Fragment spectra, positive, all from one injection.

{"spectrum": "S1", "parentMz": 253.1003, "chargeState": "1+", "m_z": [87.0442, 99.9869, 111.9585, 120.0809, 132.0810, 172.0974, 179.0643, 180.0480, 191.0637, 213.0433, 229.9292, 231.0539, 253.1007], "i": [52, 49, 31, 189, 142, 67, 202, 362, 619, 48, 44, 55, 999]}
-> Ion formula probably C12H17N2O2S+. Estimated probability 0.86. Retention 2.7 min.
Assigned peaks: 87.0442 = C4H7O2+; 120.0809 = C8H10N+; 132.0810 = C9H10N+; 179.0643 = C9H11N2S+ loss of C3H6O2; 180.0480 = C9H10NOS+ loss of C3H7NO; 191.0637 = C10H11N2S+ loss of C2H6O2; 253.1007 = C12H17N2O2S+ (precursor)

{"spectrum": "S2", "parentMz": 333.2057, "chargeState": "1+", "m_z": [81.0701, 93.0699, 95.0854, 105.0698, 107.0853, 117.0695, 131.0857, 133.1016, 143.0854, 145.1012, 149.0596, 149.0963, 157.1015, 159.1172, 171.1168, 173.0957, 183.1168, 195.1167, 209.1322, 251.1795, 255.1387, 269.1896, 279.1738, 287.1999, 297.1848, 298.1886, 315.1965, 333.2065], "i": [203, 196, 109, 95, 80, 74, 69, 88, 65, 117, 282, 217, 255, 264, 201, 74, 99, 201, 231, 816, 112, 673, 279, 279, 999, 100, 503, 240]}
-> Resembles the [M+H]+ spectrum of 14-Hydroxy-Parthenolide (C=C1C(=O)OC2C1CCC(CO)=CCCC1(C)OC21, m/z 265.1434); the precursor differs by +C5H8. So [M+H]+ of C20H28O4. The formula is firmer than the structure. Retention 3.0 min.
Assigned peaks: 81.0701 = C6H9+; 93.0699 = C7H9+; 105.0698 = C8H9+; 107.0853 = C8H11+; 117.0695 = C9H9+; 131.0857 = C10H11+; 133.1016 = C10H13+; 143.0854 = C11H11+; 145.1012 = C11H13+; 149.0596 = C9H9O2+; 157.1015 = C12H13+; 159.1172 = C12H15+; 171.1168 = C13H15+; 173.0957 = C12H13O+; 183.1168 = C14H15+; 251.1795 = C19H23+ loss of CH6O4; 255.1387 = C17H19O2+ loss of C3H10O2; 269.1896 = C19H25O+ loss of CH2O2 + H2O; 279.1738 = C20H23O+ loss of 3 H2O; 287.1999 = C19H27O2+ loss of CH2O2; 297.1848 = C20H25O2+ loss of 2 H2O; 315.1965 = C20H27O3+ loss of H2O; 333.2065 = C20H29O4+ (precursor)

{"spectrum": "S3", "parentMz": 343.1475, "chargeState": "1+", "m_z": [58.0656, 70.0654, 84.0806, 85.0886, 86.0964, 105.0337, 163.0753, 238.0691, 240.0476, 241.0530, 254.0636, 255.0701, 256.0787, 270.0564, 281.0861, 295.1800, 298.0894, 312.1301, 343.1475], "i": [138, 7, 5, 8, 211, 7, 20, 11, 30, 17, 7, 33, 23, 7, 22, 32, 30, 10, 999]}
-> Likely formula C19H22N2O2S ([M+H]+, ion C19H23N2O2S+). Estimated probability 0.92. Retention 3.1 min.
Structure candidates for C19H22N2O2S [M+H]+, most likely first: CC(=O)c1ccc2c(c1)N(CCCN(C)C)c1ccccc1S2=O (in silico): 18%; none of these: 82%
Assigned peaks: 58.0656 = C3H8N+; 86.0964 = C5H12N+; 163.0753 = C10H11O2+; 238.0691 = C15H12NS+; 240.0476 = C14H10NOS+; 255.0701 = C15H13NOS+•; 256.0787 = C15H14NOS+ loss of C4H9NO; 281.0861 = C17H15NOS+•; 295.1800 = C19H23N2O+ loss of OS; 298.0894 = C17H16NO2S+ loss of C2H7N; 343.1475 = C19H23N2O2S+ (precursor)

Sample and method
Source: Mus musculus
Acquired on: Q Exactive
Preparation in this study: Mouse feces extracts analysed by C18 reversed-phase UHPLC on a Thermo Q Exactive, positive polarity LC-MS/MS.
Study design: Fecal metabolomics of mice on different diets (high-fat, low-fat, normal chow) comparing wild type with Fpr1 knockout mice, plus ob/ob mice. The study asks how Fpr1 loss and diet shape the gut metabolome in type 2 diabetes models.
Genotype: wild type
Medium: high-fat diet
Material: feces
Title: SEED - Fpr1
